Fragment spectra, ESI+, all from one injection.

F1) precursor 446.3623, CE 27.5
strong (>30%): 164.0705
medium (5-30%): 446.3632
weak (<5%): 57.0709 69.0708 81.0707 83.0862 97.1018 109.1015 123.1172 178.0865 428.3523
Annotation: The ion is C28H48NO3+. Estimated probability 0.98.
Assigned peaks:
446.3632 C28H48NO3+ precursor
164.0705 C9H10NO2+

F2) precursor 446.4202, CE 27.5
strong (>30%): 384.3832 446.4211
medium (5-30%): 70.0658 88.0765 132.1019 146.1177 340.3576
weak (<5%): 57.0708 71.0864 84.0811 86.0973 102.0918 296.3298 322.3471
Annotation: The ion is C26H56NO4+. Estimated probability 0.95.
Assigned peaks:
446.4211 C26H56NO4+ precursor
384.3832 C24H50NO2+ (C2H6O2 lost)
340.3576 C22H46NO+
146.1177 C7H16NO2+
132.1019 C6H14NO2+
88.0765 C4H10NO+
70.0658 C4H8N+

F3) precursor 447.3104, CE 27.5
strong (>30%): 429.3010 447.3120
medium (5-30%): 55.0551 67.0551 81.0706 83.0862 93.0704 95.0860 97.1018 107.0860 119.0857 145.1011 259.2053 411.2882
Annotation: The ion is C27H43O5+. Likely class: Steroids and steroid derivatives. Estimated probability 1.00.
Assigned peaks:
447.3120 C27H43O5+ precursor
429.3010 C27H41O4+ (H2O lost)
411.2882 C27H39O3+ (2 H2O lost)
259.2053 C18H27O+
145.1011 C11H13+
119.0857 C9H11+
107.0860 C8H11+
97.1018 C7H13+
95.0860 C7H11+
93.0704 C7H9+
83.0862 C6H11+
81.0706 C6H9+
67.0551 C5H7+
55.0551 C4H7+

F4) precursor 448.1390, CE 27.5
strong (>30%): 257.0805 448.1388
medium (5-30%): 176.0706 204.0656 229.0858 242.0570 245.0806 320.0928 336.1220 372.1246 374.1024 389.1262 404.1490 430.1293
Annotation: The ion is C25H22NO7+. Estimated probability 0.98.
Assigned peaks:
448.1388 C25H22NO7+ precursor
430.1293 C25H20NO6+ (H2O lost)
404.1490 C24H22NO5+ (CO2 lost)
389.1262 C23H19NO5+•
374.1024 C22H16NO5+ (C3H6O2 lost)
372.1246 C23H18NO4+ (C2H4O3 lost)
336.1220 C20H18NO4+
320.0928 C19H14NO4+
257.0805 C15H13O4+
245.0806 C14H13O4+
242.0570 C14H10O4+•
229.0858 C14H13O3+
204.0656 C11H10NO3+
176.0706 C10H10NO2+

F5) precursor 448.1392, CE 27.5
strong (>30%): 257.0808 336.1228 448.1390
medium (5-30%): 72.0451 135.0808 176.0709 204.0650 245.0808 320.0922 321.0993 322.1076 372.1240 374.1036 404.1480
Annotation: The ion is C25H22NO7+. Estimated probability 0.98.
Assigned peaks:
448.1390 C25H22NO7+ precursor
404.1480 C24H22NO5+ (CO2 lost)
374.1036 C22H16NO5+ (C3H6O2 lost)
372.1240 C23H18NO4+ (C2H4O3 lost)
336.1228 C20H18NO4+
322.1076 C19H16NO4+
321.0993 C19H15NO4+•
320.0922 C19H14NO4+
257.0808 C15H13O4+
245.0808 C14H13O4+
204.0650 C11H10NO3+
176.0709 C10H10NO2+
135.0808 C9H11O+
72.0451 C3H6NO+

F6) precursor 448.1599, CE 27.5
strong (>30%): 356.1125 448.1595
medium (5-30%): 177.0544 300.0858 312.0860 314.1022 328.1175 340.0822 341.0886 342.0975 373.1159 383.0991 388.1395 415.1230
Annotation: Best ion formula, uncertain: C22H26NO9+. Estimated probability 0.65.
Assigned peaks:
448.1595 C22H26NO9+ precursor
388.1395 C20H22NO7+ (C2H4O2 lost)
383.0991 C20H17NO7+•
373.1159 C19H19NO7+•
356.1125 C19H18NO6+ (C3H8O3 lost)
342.0975 C18H16NO6+
341.0886 C18H15NO6+•
328.1175 C18H18NO5+
314.1022 C17H16NO5+
312.0860 C17H14NO5+
300.0858 C16H14NO5+
177.0544 C10H9O3+

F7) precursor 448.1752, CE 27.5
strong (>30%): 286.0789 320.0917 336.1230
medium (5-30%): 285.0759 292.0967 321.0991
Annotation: The ion is C26H26NO6+. Estimated probability 0.97.
Assigned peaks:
336.1230 C20H18NO4+
320.0917 C19H14NO4+
292.0967 C18H14NO3+
285.0759 C16H13O5+

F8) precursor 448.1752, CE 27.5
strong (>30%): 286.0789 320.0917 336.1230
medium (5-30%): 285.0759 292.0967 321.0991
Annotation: The ion is C26H26NO6+. Estimated probability 0.97.
Assigned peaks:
336.1230 C20H18NO4+
320.0917 C19H14NO4+
292.0967 C18H14NO3+
285.0759 C16H13O5+

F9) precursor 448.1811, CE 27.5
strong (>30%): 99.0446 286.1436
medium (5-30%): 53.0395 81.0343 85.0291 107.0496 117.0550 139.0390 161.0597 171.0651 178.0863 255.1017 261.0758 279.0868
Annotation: The ion is C19H30NO11+. Estimated probability 0.99.
Assigned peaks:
286.1436 C17H20NO3+
255.1017 C16H15O3+
178.0863 C10H12NO2+
171.0651 C8H11O4+
161.0597 C10H9O2+
139.0390 C7H7O3+
117.0550 C5H9O3+
107.0496 C7H7O+
99.0446 C5H7O2+
85.0291 C4H5O2+
81.0343 C5H5O+
53.0395 C4H5+

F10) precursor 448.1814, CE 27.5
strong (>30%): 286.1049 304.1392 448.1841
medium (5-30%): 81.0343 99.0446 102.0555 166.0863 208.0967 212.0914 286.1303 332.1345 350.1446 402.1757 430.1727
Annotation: Best ion formula, uncertain: C19H30NO11+. Estimated probability 0.77.
Assigned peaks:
448.1841 C19H30NO11+ precursor
430.1727 C19H28NO10+ (H2O lost)
402.1757 C18H28NO9+ (CH2O2 lost)
350.1446 C14H24NO9+ (C5H6O2 lost)
332.1345 C14H22NO8+
304.1392 C13H22NO7+
286.1049 C13H18O7+•
212.0914 C10H14NO4+
208.0967 C11H14NO3+
166.0863 C9H12NO2+
102.0555 C4H8NO2+
99.0446 C5H7O2+
81.0343 C5H5O+

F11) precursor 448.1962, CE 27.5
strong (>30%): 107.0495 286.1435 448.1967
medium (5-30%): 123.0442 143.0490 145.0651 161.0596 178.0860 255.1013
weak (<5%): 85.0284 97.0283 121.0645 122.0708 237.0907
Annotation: The ion is C23H30NO8+. Estimated probability 1.00.
Assigned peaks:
448.1967 C23H30NO8+ precursor
286.1435 C17H20NO3+
255.1013 C16H15O3+
178.0860 C10H12NO2+
161.0596 C10H9O2+
145.0651 C10H9O+
143.0490 C10H7O+
123.0442 C7H7O2+
107.0495 C7H7O+

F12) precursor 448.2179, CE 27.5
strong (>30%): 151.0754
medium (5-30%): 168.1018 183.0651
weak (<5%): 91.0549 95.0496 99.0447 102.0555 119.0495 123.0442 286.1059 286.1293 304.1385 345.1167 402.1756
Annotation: Best ion formula, uncertain: C20H34NO10+. Estimated probability 0.63.
Assigned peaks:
183.0651 C9H11O4+
168.1018 C9H14NO2+
151.0754 C9H11O2+
119.0495 C8H7O+
91.0549 C7H7+

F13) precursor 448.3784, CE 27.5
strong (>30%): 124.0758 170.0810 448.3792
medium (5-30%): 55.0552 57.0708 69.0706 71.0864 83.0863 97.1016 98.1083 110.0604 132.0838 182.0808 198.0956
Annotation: The ion is C28H50NO3+. Estimated probability 0.95.
Assigned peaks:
448.3792 C28H50NO3+ precursor
182.0808 C9H12NO3+
170.0810 C8H12NO3+
124.0758 C7H10NO+
110.0604 C6H8NO+
97.1016 C7H13+
83.0863 C6H11+
71.0864 C5H11+
69.0706 C5H9+
57.0708 C4H9+
55.0552 C4H7+

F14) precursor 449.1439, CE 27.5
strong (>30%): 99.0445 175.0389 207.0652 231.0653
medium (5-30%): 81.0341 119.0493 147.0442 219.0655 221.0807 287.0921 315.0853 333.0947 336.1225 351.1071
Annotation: The ion is C22H25O10+. Estimated probability 0.94.
Assigned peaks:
351.1071 C17H19O8+ (C5H6O2 lost)
315.0853 C17H15O6+
287.0921 C16H15O5+
231.0653 C13H11O4+
221.0807 C12H13O4+
219.0655 C12H11O4+
207.0652 C11H11O4+
175.0389 C10H7O3+
147.0442 C9H7O2+
119.0493 C8H7O+
99.0445 C5H7O2+
81.0341 C5H5O+

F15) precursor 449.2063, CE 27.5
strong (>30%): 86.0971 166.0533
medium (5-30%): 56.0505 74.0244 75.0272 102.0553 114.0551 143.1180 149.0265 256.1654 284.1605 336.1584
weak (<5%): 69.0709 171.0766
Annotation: Ion C18H33N4O7S+, likely [M+H]+ of C18H32N4O7S; structure open. Likely class: Polypeptides. Estimated probability 0.95.
Possible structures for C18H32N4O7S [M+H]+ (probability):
CC(=O)NC(C)C(=O)NCC(=O)NC(CC(C)C)C(=O)NC(CCS(C)=O)C(=O)O (in silico) 0.06
CCC(C)C(NC(=O)CNC(=O)C(C)NC(C)=O)C(=O)NC(CCS(C)=O)C(=O)O (in silico) 0.04
not listed 0.90
Assigned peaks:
336.1584 C13H26N3O5S+
284.1605 C13H22N3O4+
256.1654 C12H22N3O3+
171.0766 C7H11N2O3+
166.0533 C5H12NO3S+
149.0265 C5H9O3S+
143.1180 C7H15N2O+
114.0551 C5H8NO2+
102.0553 C4H8NO2+
86.0971 C5H12N+
75.0272 C3H7S+
74.0244 C2H4NO2+
69.0709 C5H9+
56.0505 C3H6N+

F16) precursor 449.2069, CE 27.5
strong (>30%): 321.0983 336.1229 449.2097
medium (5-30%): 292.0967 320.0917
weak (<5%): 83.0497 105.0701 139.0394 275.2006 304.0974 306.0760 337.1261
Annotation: Ion C26H29N2O5+, likely [M]+ of C26H29N2O5; structure open. Estimated probability 0.95.
Possible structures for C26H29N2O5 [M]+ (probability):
COc1ccc2c(C)c3[n+](cc2c1OC(=O)C(N)CC(C)C)CCc1cc2c(cc1-3)OCO2 (in silico) 0.12
not listed 0.88
Assigned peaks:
449.2097 C26H29N2O5+ precursor
336.1229 C20H18NO4+
320.0917 C19H14NO4+
292.0967 C18H14NO3+

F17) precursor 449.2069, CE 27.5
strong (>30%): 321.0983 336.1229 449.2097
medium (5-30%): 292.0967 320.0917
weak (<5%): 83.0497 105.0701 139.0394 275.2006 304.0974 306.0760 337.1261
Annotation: Ion C26H29N2O5+, likely [M]+ of C26H29N2O5; structure open. Estimated probability 0.95.
Possible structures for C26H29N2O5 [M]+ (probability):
COc1ccc2c(C)c3[n+](cc2c1OC(=O)C(N)CC(C)C)CCc1cc2c(cc1-3)OCO2 (in silico) 0.12
not listed 0.88
Assigned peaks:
449.2097 C26H29N2O5+ precursor
336.1229 C20H18NO4+
320.0917 C19H14NO4+
292.0967 C18H14NO3+

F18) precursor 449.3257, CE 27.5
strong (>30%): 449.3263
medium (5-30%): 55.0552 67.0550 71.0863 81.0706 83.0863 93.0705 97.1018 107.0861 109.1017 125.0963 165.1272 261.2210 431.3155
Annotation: The ion is C27H45O5+. Estimated probability 0.92.
Assigned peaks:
449.3263 C27H45O5+ precursor
431.3155 C27H43O4+ (H2O lost)
261.2210 C18H29O+
165.1272 C11H17O+
125.0963 C8H13O+
109.1017 C8H13+
107.0861 C8H11+
97.1018 C7H13+
93.0705 C7H9+
83.0863 C6H11+
81.0706 C6H9+
71.0863 C5H11+
67.0550 C5H7+
55.0552 C4H7+

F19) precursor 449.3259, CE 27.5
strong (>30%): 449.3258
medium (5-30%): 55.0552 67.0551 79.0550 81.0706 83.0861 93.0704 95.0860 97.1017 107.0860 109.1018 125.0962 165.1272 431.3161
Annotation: The ion is C27H45O5+. Estimated probability 0.92.
Assigned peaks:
449.3258 C27H45O5+ precursor
431.3161 C27H43O4+ (H2O lost)
165.1272 C11H17O+
125.0962 C8H13O+
109.1018 C8H13+
107.0860 C8H11+
97.1017 C7H13+
95.0860 C7H11+
93.0704 C7H9+
83.0861 C6H11+
81.0706 C6H9+
79.0550 C6H7+
67.0551 C5H7+
55.0552 C4H7+

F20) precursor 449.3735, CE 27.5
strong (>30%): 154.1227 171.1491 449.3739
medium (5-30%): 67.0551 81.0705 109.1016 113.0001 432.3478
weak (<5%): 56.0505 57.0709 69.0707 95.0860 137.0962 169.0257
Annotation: Best ion formula, uncertain: C27H49N2O3+. Estimated probability 0.81.
Assigned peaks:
449.3739 C27H49N2O3+ precursor
432.3478 C27H46NO3+ (NH3 lost)
171.1491 C9H19N2O+
154.1227 C9H16NO+
109.1016 C8H13+
95.0860 C7H11+
81.0705 C6H9+
69.0707 C5H9+
67.0551 C5H7+
56.0505 C3H6N+

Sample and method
Source given for the study: Coptis chinensis
Mass spectrometer: Q Exactive
Data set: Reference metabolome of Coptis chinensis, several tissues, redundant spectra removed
